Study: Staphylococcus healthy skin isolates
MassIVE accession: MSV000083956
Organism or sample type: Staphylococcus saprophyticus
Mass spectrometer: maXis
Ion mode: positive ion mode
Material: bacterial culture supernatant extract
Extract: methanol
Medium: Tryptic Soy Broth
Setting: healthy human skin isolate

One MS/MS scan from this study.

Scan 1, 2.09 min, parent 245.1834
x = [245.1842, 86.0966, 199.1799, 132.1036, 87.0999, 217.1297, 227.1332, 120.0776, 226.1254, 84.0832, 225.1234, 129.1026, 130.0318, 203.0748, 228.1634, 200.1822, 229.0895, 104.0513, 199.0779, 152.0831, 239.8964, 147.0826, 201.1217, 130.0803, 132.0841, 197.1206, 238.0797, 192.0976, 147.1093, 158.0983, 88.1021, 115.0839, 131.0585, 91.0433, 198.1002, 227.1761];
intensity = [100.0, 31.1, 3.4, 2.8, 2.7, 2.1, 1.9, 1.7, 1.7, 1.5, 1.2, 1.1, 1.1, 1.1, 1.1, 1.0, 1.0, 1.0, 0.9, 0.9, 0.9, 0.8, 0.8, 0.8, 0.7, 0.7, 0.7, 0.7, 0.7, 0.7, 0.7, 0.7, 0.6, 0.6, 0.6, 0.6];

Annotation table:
1 (245.1834): Likely formula C12H24N2O3 ([M+H]+, ion C12H25N2O3+). Likely class: Carboxylic acids and derivatives. (p = 0.92).
Structure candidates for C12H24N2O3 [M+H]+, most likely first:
Leucylleucine, CC(C)CC(N)C(=O)NC(CC(C)C)C(=O)O, p=26%
H-Leu-Ile-OH, CCC(C)C(NC(=O)C(N)CC(C)C)C(=O)O, p=8%
2-(2-aminohexanoylamino)-4-methylpentanoic acid, CCCCC(N)C(=O)NC(CC(C)C)C(=O)O, p=4%
none of these, p=62%
Assigned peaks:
245.1842: C12H25N2O3+ (precursor)
199.1799: C11H23N2O+ (CH2O2 lost)
132.1036: C6H14NO2+ (C6H11NO lost)
86.0966: C5H12N+ (C7H13NO3 lost)
